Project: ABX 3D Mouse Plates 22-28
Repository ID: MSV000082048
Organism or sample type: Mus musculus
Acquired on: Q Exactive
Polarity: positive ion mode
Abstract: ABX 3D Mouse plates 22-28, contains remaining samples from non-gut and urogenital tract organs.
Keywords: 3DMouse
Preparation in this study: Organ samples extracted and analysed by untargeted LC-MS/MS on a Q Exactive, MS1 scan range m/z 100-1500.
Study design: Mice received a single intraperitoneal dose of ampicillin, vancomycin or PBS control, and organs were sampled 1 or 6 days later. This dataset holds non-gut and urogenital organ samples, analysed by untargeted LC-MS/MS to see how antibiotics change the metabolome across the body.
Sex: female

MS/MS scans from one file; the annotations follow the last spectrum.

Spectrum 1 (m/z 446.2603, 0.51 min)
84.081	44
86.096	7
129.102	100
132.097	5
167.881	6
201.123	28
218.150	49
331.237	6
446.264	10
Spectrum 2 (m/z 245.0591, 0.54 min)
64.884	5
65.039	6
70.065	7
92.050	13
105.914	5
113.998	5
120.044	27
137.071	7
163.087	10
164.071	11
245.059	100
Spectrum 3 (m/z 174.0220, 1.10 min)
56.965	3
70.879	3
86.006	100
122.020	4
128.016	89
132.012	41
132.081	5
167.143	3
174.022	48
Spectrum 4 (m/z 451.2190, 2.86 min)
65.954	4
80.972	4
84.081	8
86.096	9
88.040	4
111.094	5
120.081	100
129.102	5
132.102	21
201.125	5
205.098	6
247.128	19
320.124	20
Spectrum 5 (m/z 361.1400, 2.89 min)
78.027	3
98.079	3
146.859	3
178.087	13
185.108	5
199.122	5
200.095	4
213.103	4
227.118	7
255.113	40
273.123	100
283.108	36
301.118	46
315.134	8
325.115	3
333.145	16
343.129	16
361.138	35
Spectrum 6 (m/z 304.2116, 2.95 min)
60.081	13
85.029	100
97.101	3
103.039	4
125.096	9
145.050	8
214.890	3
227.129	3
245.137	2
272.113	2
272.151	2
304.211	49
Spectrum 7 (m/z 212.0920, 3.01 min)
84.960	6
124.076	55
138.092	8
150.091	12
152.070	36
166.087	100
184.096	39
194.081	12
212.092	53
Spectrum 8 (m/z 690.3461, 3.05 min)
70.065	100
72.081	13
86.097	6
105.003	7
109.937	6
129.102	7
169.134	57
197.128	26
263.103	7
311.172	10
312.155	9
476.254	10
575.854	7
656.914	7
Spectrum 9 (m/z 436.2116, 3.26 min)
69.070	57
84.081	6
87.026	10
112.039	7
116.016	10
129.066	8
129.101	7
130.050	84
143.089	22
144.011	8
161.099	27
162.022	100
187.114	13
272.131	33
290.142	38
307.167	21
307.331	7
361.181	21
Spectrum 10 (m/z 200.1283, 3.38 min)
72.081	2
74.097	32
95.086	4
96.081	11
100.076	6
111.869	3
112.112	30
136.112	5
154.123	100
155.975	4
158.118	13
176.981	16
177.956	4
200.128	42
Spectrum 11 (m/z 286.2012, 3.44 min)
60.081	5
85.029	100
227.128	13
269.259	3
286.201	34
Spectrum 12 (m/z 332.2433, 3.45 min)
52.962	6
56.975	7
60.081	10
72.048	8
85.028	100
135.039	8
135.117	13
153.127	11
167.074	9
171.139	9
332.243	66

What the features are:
1 (446.2603): Likely formula C19H35N5O7 ([M+H]+, ion C19H36N5O7+). Likely class: Polypeptides.
2 (245.0591): Likely formula C9H12N2O4S ([M+H]+, ion C9H13N2O4S+).
Candidates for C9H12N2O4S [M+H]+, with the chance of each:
  O=C(Cc1cccnc1)NCCS(=O)(=O)O (in silico) 0.13
  none of these 0.87
3 (174.0220): Likely formula C6H7NO3S ([M+H]+, ion C6H8NO3S+).
Candidates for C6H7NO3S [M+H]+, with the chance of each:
  CC(=O)C1=NC(C(=O)O)CS1 (in silico) 0.21
  7-oxo-4-thia-1-azabicyclo[3.2.0]heptane-2-carboxylic acid, O=C(O)C1CSC2CC(=O)N21 0.07
  none of these 0.72
4 (451.2190): Likely formula C21H30N4O7 ([M+H]+, ion C21H31N4O7+). Likely class: Polypeptides.
Candidates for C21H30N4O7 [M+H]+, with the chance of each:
  CCC(C)C(NC(=O)C(CC(=O)O)NC(=O)CNC(=O)C(N)Cc1ccccc1)C(=O)O (in silico) 0.12
  CC(C)CC(NC(=O)C(CC(=O)O)NC(=O)CNC(=O)C(N)Cc1ccccc1)C(=O)O (in silico) 0.03
  none of these 0.85
5 (361.1400): Likely formula C18H20N2O6 ([M+H]+, ion C18H21N2O6+).
Candidates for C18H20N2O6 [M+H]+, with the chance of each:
  CC1=C(CCC(=O)O)C(=Cc2[nH]c(C=O)c(C)c2CCC(=O)O)NC1=O (in silico) 0.09
  Cc1c(-c2[nH]c(C=O)c(CCC(=O)O)c2C)[nH]c(C=O)c1CCC(=O)O (in silico) 0.03
  Cc1c(C=O)[nH]c(-c2[nH]c(C=O)c(C)c2CCC(=O)O)c1CCC(=O)O (in silico) 0.03
  none of these 0.85
6 (304.2116): Lipid: CAR 8:0;O (C15H29NO5, [M+H]+).
7 (212.0920): Likely formula C10H13NO4 ([M+H]+, ion C10H14NO4+).
8 (690.3461): Likely formula C32H47N7O10 ([M+H]+, ion C32H48N7O10+). Likely class: Carboxylic acids and derivatives.
Candidates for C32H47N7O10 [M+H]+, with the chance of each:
  CC(C)C(N)C(=O)NC(CC(=O)O)C(=O)N1CCCC1C(=O)NC(C(=O)NC(CC(N)=O)C(=O)NC(Cc1ccccc1)C(=O)O)C(C)C (in silico) 0.21
  none of these 0.79
9 (436.2116): Likely formula C18H33N3O7S ([M+H]+, ion C18H34N3O7S+). Likely class: Carboxylic acids and derivatives.
10 (200.1283): Likely formula C10H17NO3 ([M+H]+, ion C10H18NO3+). Likely class: Carboxylic acids and derivatives.
Candidates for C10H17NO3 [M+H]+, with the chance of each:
  CC(=O)CC(C)=NC(C(=O)O)C(C)C (in silico) 0.15
  none of these 0.85
11 (286.2012): The ion is C15H28NO4+. Likely class: Fatty Acyls.
12 (332.2433): Level 3: CAR 10:0;O | C17H33NO5 | [M+H]+.
